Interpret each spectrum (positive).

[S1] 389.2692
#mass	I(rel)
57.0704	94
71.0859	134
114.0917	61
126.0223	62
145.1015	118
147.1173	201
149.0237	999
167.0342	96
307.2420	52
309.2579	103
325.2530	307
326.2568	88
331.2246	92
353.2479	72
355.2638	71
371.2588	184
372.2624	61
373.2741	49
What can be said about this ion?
The ion is C24H37O4+. (p = 1.00). Retention 287 s.
Peak assignments: 57.0704 C4H9+; 71.0859 C5H11+; 145.1015 C11H13+; 147.1173 C11H15+; 149.0237 C8H5O3+; 167.0342 C8H7O4+; 307.2420 C23H31+ loss of CH6O4; 309.2579 C23H33+ loss of CH4O4; 325.2530 C23H33O+ loss of CH2O2 + H2O; 353.2479 C24H33O2+ loss of 2 H2O; 371.2588 C24H35O3+ loss of H2O

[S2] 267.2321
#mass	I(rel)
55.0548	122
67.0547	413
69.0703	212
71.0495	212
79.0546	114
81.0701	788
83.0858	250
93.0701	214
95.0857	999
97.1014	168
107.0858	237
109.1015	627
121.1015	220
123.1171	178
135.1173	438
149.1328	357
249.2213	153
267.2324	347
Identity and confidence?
The ion is C17H31O2+. (p = 0.99). Retention 287 s.
Peak assignments: 55.0548 C4H7+; 67.0547 C5H7+; 69.0703 C5H9+; 71.0495 C4H7O+; 79.0546 C6H7+; 81.0701 C6H9+; 83.0858 C6H11+; 93.0701 C7H9+; 95.0857 C7H11+; 97.1014 C7H13+; 107.0858 C8H11+; 109.1015 C8H13+; 121.1015 C9H13+; 123.1171 C9H15+; 135.1173 C10H15+; 149.1328 C11H17+; 249.2213 C17H29O+ loss of H2O; 267.2324 precursor

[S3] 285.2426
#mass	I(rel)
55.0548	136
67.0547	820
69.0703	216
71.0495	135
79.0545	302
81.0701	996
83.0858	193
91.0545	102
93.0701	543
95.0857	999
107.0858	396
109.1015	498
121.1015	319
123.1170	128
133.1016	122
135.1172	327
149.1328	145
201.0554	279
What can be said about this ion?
The ion is C17H33O3+. (p = 0.99). Retention 287 s.
Peak assignments: 55.0548 C4H7+; 67.0547 C5H7+; 69.0703 C5H9+; 71.0495 C4H7O+; 79.0545 C6H7+; 81.0701 C6H9+; 83.0858 C6H11+; 91.0545 C7H7+; 93.0701 C7H9+; 95.0857 C7H11+; 107.0858 C8H11+; 109.1015 C8H13+; 121.1015 C9H13+; 123.1170 C9H15+; 133.1016 C10H13+; 135.1172 C10H15+; 149.1328 C11H17+

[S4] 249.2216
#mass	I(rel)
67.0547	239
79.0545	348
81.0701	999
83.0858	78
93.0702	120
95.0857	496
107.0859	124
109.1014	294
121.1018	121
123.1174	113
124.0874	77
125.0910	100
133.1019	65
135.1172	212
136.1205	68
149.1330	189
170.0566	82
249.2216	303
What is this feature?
The ion is C17H29O+. (p = 1.00). Retention 287 s.
Peak assignments: 67.0547 C5H7+; 79.0545 C6H7+; 81.0701 C6H9+; 83.0858 C6H11+; 93.0702 C7H9+; 95.0857 C7H11+; 107.0859 C8H11+; 109.1014 C8H13+; 121.1018 C9H13+; 123.1174 C9H15+; 133.1019 C10H13+; 135.1172 C10H15+; 149.1330 C11H17+; 249.2216 precursor

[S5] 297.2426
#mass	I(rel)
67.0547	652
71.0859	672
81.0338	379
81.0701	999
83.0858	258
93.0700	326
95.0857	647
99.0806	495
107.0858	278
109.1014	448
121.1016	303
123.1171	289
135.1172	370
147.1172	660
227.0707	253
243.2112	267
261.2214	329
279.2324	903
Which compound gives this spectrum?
The ion is C18H33O3+. (p = 1.00). Retention 288 s.
Peak assignments: 67.0547 C5H7+; 71.0859 C5H11+; 81.0338 C5H5O+; 81.0701 C6H9+; 83.0858 C6H11+; 93.0700 C7H9+; 95.0857 C7H11+; 99.0806 C6H11O+; 107.0858 C8H11+; 109.1014 C8H13+; 121.1016 C9H13+; 123.1171 C9H15+; 135.1172 C10H15+; 147.1172 C11H15+; 243.2112 C18H27+ loss of 3 H2O; 261.2214 C18H29O+ loss of 2 H2O; 279.2324 C18H31O2+ loss of H2O

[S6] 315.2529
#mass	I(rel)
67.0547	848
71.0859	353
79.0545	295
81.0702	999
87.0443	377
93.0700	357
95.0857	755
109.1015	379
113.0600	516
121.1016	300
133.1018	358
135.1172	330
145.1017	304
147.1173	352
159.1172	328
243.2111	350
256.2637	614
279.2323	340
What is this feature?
Ion C18H35O4+, likely [M+H]+ of C18H34O4; structure open. (p = 0.83). Retention 288 s.
Peak assignments: 67.0547 C5H7+; 71.0859 C5H11+; 79.0545 C6H7+; 81.0702 C6H9+; 87.0443 C4H7O2+; 93.0700 C7H9+; 95.0857 C7H11+; 109.1015 C8H13+; 113.0600 C6H9O2+; 121.1016 C9H13+; 133.1018 C10H13+; 135.1172 C10H15+; 145.1017 C11H13+; 147.1173 C11H15+; 159.1172 C12H15+; 243.2111 C18H27+ loss of H8O4; 279.2323 C18H31O2+ loss of 2 H2O

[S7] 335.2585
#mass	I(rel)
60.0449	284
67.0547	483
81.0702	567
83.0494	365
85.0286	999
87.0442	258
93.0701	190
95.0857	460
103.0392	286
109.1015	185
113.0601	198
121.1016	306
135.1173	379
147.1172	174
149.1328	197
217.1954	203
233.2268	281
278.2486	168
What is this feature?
The ion is C21H35O3+. (p = 1.00). Retention 289 s.
Peak assignments: 67.0547 C5H7+; 81.0702 C6H9+; 83.0494 C5H7O+; 85.0286 C4H5O2+; 87.0442 C4H7O2+; 93.0701 C7H9+; 95.0857 C7H11+; 103.0392 C4H7O3+; 109.1015 C8H13+; 113.0601 C6H9O2+; 121.1016 C9H13+; 135.1173 C10H15+; 147.1172 C11H15+; 149.1328 C11H17+; 217.1954 C16H25+; 233.2268 C17H29+

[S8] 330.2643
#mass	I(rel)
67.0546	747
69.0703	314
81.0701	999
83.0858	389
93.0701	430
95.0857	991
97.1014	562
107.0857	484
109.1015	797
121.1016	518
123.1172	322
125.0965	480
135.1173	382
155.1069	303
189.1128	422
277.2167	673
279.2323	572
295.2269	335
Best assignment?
The ion is C18H36NO4+. (p = 1.00). Retention 289 s.
Peak assignments: 67.0546 C5H7+; 69.0703 C5H9+; 81.0701 C6H9+; 83.0858 C6H11+; 93.0701 C7H9+; 95.0857 C7H11+; 97.1014 C7H13+; 107.0857 C8H11+; 109.1015 C8H13+; 121.1016 C9H13+; 123.1172 C9H15+; 125.0965 C8H13O+; 135.1173 C10H15+; 155.1069 C9H15O2+; 189.1128 C9H17O4+; 277.2167 C18H29O2+ loss of 2 H2O + NH3; 295.2269 C18H31O3+ loss of H2O + NH3

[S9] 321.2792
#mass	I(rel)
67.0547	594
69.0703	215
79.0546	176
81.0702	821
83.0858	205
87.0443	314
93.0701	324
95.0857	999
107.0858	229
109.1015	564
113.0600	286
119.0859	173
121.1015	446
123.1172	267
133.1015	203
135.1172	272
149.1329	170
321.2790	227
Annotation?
The ion is C21H37O2+. (p = 1.00). Retention 291 s.
Peak assignments: 67.0547 C5H7+; 69.0703 C5H9+; 79.0546 C6H7+; 81.0702 C6H9+; 83.0858 C6H11+; 87.0443 C4H7O2+; 93.0701 C7H9+; 95.0857 C7H11+; 107.0858 C8H11+; 109.1015 C8H13+; 113.0600 C6H9O2+; 119.0859 C9H11+; 121.1015 C9H13+; 123.1172 C9H15+; 133.1015 C10H13+; 135.1172 C10H15+; 149.1329 C11H17+; 321.2790 precursor

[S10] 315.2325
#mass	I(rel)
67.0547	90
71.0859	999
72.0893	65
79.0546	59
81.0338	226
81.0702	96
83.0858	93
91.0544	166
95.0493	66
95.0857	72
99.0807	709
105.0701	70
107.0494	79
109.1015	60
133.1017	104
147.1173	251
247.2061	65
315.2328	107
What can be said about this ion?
The ion is C21H31O2+. (p = 0.98). Retention 294 s.
Peak assignments: 67.0547 C5H7+; 71.0859 C5H11+; 79.0546 C6H7+; 81.0338 C5H5O+; 81.0702 C6H9+; 83.0858 C6H11+; 91.0544 C7H7+; 95.0493 C6H7O+; 95.0857 C7H11+; 99.0807 C6H11O+; 105.0701 C8H9+; 107.0494 C7H7O+; 109.1015 C8H13+; 133.1017 C10H13+; 147.1173 C11H15+; 247.2061 C17H27O+ loss of C4H4O; 315.2328 precursor

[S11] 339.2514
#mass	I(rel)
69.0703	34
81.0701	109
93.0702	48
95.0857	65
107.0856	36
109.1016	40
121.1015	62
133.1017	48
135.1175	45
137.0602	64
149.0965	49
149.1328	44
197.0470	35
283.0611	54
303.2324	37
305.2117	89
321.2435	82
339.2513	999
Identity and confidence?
Ion C18H36NaO4+, likely [M+Na]+ of C18H36O4; structure open. Class: Fatty Acyls. Another ion of the same compound would help confirm this. (p = 0.90). Retention 294 s.
Peak assignments: 69.0703 C5H9+; 81.0701 C6H9+; 93.0702 C7H9+; 95.0857 C7H11+; 107.0856 C8H11+; 109.1016 C8H13+; 121.1015 C9H13+; 133.1017 C10H13+; 135.1175 C10H15+; 149.0965 C10H13O+; 149.1328 C11H17+; 339.2513 precursor

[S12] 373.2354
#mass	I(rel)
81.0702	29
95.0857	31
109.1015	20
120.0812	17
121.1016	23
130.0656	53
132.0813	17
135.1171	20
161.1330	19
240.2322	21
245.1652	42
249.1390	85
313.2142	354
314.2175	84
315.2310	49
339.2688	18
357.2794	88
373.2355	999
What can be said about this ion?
Ion C21H34NaO4+, likely [M+Na]+ of C21H34O4; structure open. (p = 0.92). Retention 295 s.
Peak assignments: 81.0702 C6H9+; 95.0857 C7H11+; 109.1015 C8H13+; 121.1016 C9H13+; 135.1171 C10H15+; 161.1330 C12H17+; 313.2142 C19H30NaO2+ loss of C2H4O2; 315.2310 C19H32NaO2+ loss of C2H2O2; 373.2355 precursor

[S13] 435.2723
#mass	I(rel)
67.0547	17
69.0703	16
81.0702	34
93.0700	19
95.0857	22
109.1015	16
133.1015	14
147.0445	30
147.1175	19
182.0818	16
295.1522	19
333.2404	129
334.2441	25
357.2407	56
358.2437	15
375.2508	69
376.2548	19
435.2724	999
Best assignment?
Ion C23H40NaO6+, likely [M+Na]+ of C23H40O6; structure open. (p = 0.95). Retention 296 s.
Peak assignments: 67.0547 C5H7+; 69.0703 C5H9+; 81.0702 C6H9+; 93.0700 C7H9+; 95.0857 C7H11+; 109.1015 C8H13+; 133.1015 C10H13+; 147.0445 C9H7O2+; 147.1175 C11H15+; 295.1522 C14H24NaO5+; 333.2404 C19H34NaO3+; 357.2407 C21H34NaO3+ loss of C2H6O3; 375.2508 C21H36NaO4+ loss of C2H4O2; 435.2724 precursor

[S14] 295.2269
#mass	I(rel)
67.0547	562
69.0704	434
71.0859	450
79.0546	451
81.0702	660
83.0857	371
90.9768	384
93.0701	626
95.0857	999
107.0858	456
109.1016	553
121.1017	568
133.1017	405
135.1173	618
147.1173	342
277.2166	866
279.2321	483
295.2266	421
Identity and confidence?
The ion is C18H31O3+. (p = 1.00). Retention 296 s.
Peak assignments: 67.0547 C5H7+; 69.0704 C5H9+; 71.0859 C5H11+; 79.0546 C6H7+; 81.0702 C6H9+; 83.0857 C6H11+; 93.0701 C7H9+; 95.0857 C7H11+; 107.0858 C8H11+; 109.1016 C8H13+; 121.1017 C9H13+; 133.1017 C10H13+; 135.1173 C10H15+; 147.1173 C11H15+; 277.2166 C18H29O2+ loss of H2O; 295.2266 precursor

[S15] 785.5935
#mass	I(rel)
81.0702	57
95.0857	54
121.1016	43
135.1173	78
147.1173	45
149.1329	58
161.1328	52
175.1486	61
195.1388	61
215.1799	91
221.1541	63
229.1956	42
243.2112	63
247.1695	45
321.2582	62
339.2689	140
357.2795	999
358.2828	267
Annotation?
The ion is C48H81O8+. Class: Steroids and steroid derivatives. (p = 1.00). Retention 297 s.
Candidates for C24H40O4 [2M+H]+, with the chance of each: Deoxycholic acid, CC(CCC(=O)O)C1CCC2C3CCC4CC(O)CCC4(C)C3CC(O)C12C 30%; ChenoDeoxyCholic acid, CC(CCC(=O)O)C1CCC2C3C(O)CC4CC(O)CCC4(C)C3CCC12C 13%; Hyodeoxycholic acid, CC(CCC(=O)O)C1CCC2C3CC(O)C4CC(O)CCC4(C)C3CCC12C 5%; CC(CCC(=O)O)C1CCC2C3CCC4CC(O)CCC4(C)C3C(O)CC12C 4%; 1beta,3alpha-Dihydroxy-5beta-cholan-24-oic Acid, CC(CCC(=O)O)C1CCC2C3CCC4CC(O)CC(O)C4(C)C3CCC12C 3%; none of these 45%
Peak assignments: 81.0702 C6H9+; 95.0857 C7H11+; 121.1016 C9H13+; 135.1173 C10H15+; 147.1173 C11H15+; 149.1329 C11H17+; 161.1328 C12H17+; 175.1486 C13H19+; 195.1388 C12H19O2+; 215.1799 C16H23+; 221.1541 C14H21O2+; 229.1956 C17H25+; 243.2112 C18H27+; 247.1695 C16H23O2+; 321.2582 C24H33+; 339.2689 C24H35O+; 357.2795 C24H37O2+

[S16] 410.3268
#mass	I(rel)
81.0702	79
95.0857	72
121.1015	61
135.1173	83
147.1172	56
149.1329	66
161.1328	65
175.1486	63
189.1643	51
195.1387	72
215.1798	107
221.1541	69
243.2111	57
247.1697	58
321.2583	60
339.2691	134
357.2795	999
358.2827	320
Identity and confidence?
[M+NH4]+, C24H40O4, CC(CCC(=O)O)C1CCC2C3CCC4CC(O)CCC4(C)C3CC(O)C12C, Deoxycholic acid [level 2] Could also be ChenoDeoxyCholic acid (CC(CCC(=O)O)C1CCC2C3C(O)CC4CC(O)CCC4(C)C3CCC12C). Retention 297 s.
Peak assignments: 81.0702 C6H9+; 95.0857 C7H11+; 121.1015 C9H13+; 135.1173 C10H15+; 147.1172 C11H15+; 149.1329 C11H17+; 161.1328 C12H17+; 175.1486 C13H19+; 189.1643 C14H21+; 195.1387 C12H19O2+; 215.1798 C16H23+; 221.1541 C14H21O2+; 321.2583 C24H33+ loss of H11NO4; 339.2691 C24H35O+ loss of H9NO3; 357.2795 C24H37O2+ loss of 2 H2O + NH3

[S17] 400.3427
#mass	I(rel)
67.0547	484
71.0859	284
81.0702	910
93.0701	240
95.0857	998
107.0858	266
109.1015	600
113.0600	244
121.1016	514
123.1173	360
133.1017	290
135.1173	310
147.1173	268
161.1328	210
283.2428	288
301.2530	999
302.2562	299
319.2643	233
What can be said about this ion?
The ion is C23H46NO4+. (p = 0.98). Retention 298 s.
Peak assignments: 67.0547 C5H7+; 71.0859 C5H11+; 81.0702 C6H9+; 93.0701 C7H9+; 95.0857 C7H11+; 107.0858 C8H11+; 109.1015 C8H13+; 113.0600 C6H9O2+; 121.1016 C9H13+; 123.1173 C9H15+; 133.1017 C10H13+; 135.1173 C10H15+; 147.1173 C11H15+; 161.1328 C12H17+; 283.2428 C21H31+; 301.2530 C21H33O+ loss of C2H13NO3; 319.2643 C21H35O2+ loss of C2H11NO2

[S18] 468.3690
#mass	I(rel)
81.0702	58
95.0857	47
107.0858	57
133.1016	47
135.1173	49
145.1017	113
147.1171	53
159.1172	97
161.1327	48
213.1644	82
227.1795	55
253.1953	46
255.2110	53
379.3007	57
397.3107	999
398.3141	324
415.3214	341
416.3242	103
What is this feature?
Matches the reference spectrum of trihydroxycholestanoic acid. Formula C27H46O5, ion [M+NH4]+, structure CC(CCCC(C)C1CCC2C3C(O)CC4CC(O)CCC4(C)C3CC(O)C12C)C(=O)O. Retention 299 s.
Peak assignments: 81.0702 C6H9+; 95.0857 C7H11+; 107.0858 C8H11+; 133.1016 C10H13+; 135.1173 C10H15+; 145.1017 C11H13+; 147.1171 C11H15+; 159.1172 C12H15+; 161.1327 C12H17+; 213.1644 C16H21+; 227.1795 C17H23+; 253.1953 C19H25+; 255.2110 C19H27+; 379.3007 C27H39O+ loss of H11NO4; 397.3107 C27H41O2+ loss of H9NO3; 415.3214 C27H43O3+ loss of 2 H2O + NH3

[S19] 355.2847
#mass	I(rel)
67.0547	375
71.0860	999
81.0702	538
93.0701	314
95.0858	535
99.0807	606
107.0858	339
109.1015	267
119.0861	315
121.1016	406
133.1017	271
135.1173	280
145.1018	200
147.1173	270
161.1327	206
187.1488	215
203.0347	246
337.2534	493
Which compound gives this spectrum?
Ion C21H39O4+, likely [M+H]+ of C21H38O4; structure open. (p = 0.93). Retention 299 s.
Peak assignments: 67.0547 C5H7+; 71.0860 C5H11+; 81.0702 C6H9+; 93.0701 C7H9+; 95.0858 C7H11+; 99.0807 C6H11O+; 107.0858 C8H11+; 109.1015 C8H13+; 119.0861 C9H11+; 121.1016 C9H13+; 133.1017 C10H13+; 135.1173 C10H15+; 145.1018 C11H13+; 147.1173 C11H15+; 161.1327 C12H17+; 187.1488 C14H19+

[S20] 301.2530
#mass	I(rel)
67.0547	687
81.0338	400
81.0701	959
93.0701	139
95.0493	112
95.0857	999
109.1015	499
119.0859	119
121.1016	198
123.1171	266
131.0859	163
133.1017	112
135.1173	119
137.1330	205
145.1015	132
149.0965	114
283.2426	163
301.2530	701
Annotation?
The ion is C21H33O+. (p = 0.99). Retention 300 s.
Peak assignments: 67.0547 C5H7+; 81.0338 C5H5O+; 81.0701 C6H9+; 93.0701 C7H9+; 95.0493 C6H7O+; 95.0857 C7H11+; 109.1015 C8H13+; 119.0859 C9H11+; 121.1016 C9H13+; 123.1171 C9H15+; 131.0859 C10H11+; 133.1017 C10H13+; 135.1173 C10H15+; 137.1330 C10H17+; 145.1015 C11H13+; 149.0965 C10H13O+; 283.2426 C21H31+ loss of H2O; 301.2530 precursor

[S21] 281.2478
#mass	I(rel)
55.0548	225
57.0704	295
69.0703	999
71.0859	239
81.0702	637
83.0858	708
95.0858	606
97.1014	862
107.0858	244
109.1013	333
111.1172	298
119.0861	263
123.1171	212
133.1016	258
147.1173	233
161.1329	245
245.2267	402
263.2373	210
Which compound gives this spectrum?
The ion is C18H33O2+. (p = 1.00). Retention 301 s.
Peak assignments: 55.0548 C4H7+; 57.0704 C4H9+; 69.0703 C5H9+; 71.0859 C5H11+; 81.0702 C6H9+; 83.0858 C6H11+; 95.0858 C7H11+; 97.1014 C7H13+; 107.0858 C8H11+; 109.1013 C8H13+; 111.1172 C8H15+; 119.0861 C9H11+; 123.1171 C9H15+; 133.1016 C10H13+; 147.1173 C11H15+; 245.2267 C18H29+ loss of 2 H2O; 263.2373 C18H31O+ loss of H2O

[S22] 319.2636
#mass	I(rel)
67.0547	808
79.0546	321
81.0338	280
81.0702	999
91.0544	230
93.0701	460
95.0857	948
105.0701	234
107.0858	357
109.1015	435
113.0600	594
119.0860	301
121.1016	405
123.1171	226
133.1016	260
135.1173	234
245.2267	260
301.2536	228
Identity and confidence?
The ion is C21H35O2+. (p = 1.00). Retention 303 s.
Peak assignments: 67.0547 C5H7+; 79.0546 C6H7+; 81.0338 C5H5O+; 81.0702 C6H9+; 91.0544 C7H7+; 93.0701 C7H9+; 95.0857 C7H11+; 105.0701 C8H9+; 107.0858 C8H11+; 109.1015 C8H13+; 113.0600 C6H9O2+; 119.0860 C9H11+; 121.1016 C9H13+; 123.1171 C9H15+; 133.1016 C10H13+; 135.1173 C10H15+; 245.2267 C18H29+ loss of C3H6O2; 301.2536 C21H33O+ loss of H2O

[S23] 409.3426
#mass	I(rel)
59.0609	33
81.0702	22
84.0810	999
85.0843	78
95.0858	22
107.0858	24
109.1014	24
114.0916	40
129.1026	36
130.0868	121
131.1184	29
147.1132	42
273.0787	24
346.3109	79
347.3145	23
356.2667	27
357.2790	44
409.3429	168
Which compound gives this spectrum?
Tentative: FA 18:2 amide of lysine (C24H44N2O3, [M+H]+). The chain is known only by its carbons and double bonds. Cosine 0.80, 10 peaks. Retention 304 s.
Peak assignments: 81.0702 C6H9+; 84.0810 C5H10N+; 95.0858 C7H11+; 107.0858 C8H11+; 109.1014 C8H13+; 129.1026 C6H13N2O+; 130.0868 C6H12NO2+; 147.1132 C6H15N2O2+; 346.3109 C23H40NO+ loss of CH5NO2; 409.3429 precursor

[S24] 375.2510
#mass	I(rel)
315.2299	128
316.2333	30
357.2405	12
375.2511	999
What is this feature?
Ion C21H36NaO4+, likely [M+Na]+ of C21H36O4; structure open. (p = 0.93). Retention 305 s.
Peak assignments: 315.2299 C19H32NaO2+ loss of C2H4O2; 357.2405 C21H34NaO3+ loss of H2O; 375.2511 precursor

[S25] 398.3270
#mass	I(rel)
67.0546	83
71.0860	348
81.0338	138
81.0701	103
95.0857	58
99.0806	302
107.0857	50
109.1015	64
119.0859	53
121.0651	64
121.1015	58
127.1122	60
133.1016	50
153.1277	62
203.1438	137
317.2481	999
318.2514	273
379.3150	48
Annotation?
The ion is C23H44NO4+. (p = 0.93). Retention 307 s.
Peak assignments: 67.0546 C5H7+; 71.0860 C5H11+; 81.0338 C5H5O+; 81.0701 C6H9+; 95.0857 C7H11+; 99.0806 C6H11O+; 107.0857 C8H11+; 109.1015 C8H13+; 119.0859 C9H11+; 121.0651 C8H9O+; 121.1015 C9H13+; 127.1122 C8H15O+; 133.1016 C10H13+; 153.1277 C10H17O+; 203.1438 C14H19O+; 317.2481 C21H33O2+ loss of C2H11NO2

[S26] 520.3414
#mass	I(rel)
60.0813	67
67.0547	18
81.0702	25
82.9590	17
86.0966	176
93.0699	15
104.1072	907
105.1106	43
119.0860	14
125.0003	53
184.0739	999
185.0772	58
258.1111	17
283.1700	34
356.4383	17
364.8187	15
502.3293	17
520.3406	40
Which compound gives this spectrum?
[M+H]+ of LPC 18:2, C26H50NO7P (rule-based lipid annotation). Retention 307 s.
Peak assignments: 60.0813 C3H10N+; 86.0966 C5H12N+; 104.1072 C5H14NO+; 125.0003 C2H6O4P+; 184.0739 C5H15NO4P+; 520.3406 precursor

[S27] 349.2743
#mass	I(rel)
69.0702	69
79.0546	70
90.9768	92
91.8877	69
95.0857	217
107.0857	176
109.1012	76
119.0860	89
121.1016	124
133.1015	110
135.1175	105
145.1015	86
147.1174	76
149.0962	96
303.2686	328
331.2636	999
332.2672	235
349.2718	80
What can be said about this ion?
The ion is C22H37O3+. (p = 1.00). Retention 307 s.
Peak assignments: 69.0702 C5H9+; 79.0546 C6H7+; 95.0857 C7H11+; 107.0857 C8H11+; 109.1012 C8H13+; 119.0860 C9H11+; 121.1016 C9H13+; 133.1015 C10H13+; 135.1175 C10H15+; 145.1015 C11H13+; 147.1174 C11H15+; 149.0962 C10H13O+; 303.2686 C21H35O+ loss of CH2O2; 331.2636 C22H35O2+ loss of H2O; 349.2718 precursor

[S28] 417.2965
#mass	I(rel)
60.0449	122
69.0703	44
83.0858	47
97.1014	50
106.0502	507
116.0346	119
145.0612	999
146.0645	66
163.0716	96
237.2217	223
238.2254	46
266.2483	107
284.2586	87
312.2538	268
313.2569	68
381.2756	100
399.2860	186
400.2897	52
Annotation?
Ion C21H41N2O6+, likely [M+H]+ of C21H40N2O6; structure open. Class: Carboxylic acids and derivatives. (p = 1.00). Retention 310 s.
Candidates for C21H40N2O6 [M+H]+, with the chance of each: CCCCCCCCCCCCCC(O)CC(=O)NCC(=O)NC(CO)C(=O)O (in silico) 15%; CC(C)CCCCCCCCCCC(O)CC(=O)NCC(=O)NC(CO)C(=O)O (in silico) 6%; none of these 79%
Peak assignments: 60.0449 C2H6NO+; 69.0703 C5H9+; 83.0858 C6H11+; 97.1014 C7H13+; 106.0502 C3H8NO3+; 116.0346 C4H6NO3+; 145.0612 C5H9N2O3+; 163.0716 C5H11N2O4+; 237.2217 C16H29O+; 266.2483 C17H32NO+; 284.2586 C17H34NO2+; 312.2538 C18H34NO3+; 381.2756 C21H37N2O4+ loss of 2 H2O; 399.2860 C21H39N2O5+ loss of H2O

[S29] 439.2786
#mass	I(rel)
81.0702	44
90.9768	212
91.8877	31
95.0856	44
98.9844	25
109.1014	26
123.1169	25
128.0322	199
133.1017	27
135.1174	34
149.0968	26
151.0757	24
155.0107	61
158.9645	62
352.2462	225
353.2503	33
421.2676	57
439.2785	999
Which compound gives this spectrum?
Ion C21H40N2NaO6+, likely [M+Na]+ of C21H40N2O6; structure open. (p = 0.92). Retention 310 s.
Peak assignments: 81.0702 C6H9+; 95.0856 C7H11+; 109.1014 C8H13+; 123.1169 C9H15+; 128.0322 C3H7NNaO3+; 133.1017 C10H13+; 135.1174 C10H15+; 149.0968 C10H13O+; 151.0757 C9H11O2+; 352.2462 C18H35NNaO4+ loss of C3H5NO2; 421.2676 C21H38N2NaO5+ loss of H2O; 439.2785 precursor

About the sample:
Source: Homo sapiens
Instrument: Q Exactive
Study design: NIST research-grade test materials of homogenized human fecal material (vegan and omnivore; lyophilized and aqueous) were analysed by untracked LC-MS/MS in positive mode. The design compares material types and sample preparation protocols, with blanks and QC mixes run alongside.
Material form: aqueous
Extract: methanol-water (1:1)
Treatment: omnivore diet
Material: feces
Method: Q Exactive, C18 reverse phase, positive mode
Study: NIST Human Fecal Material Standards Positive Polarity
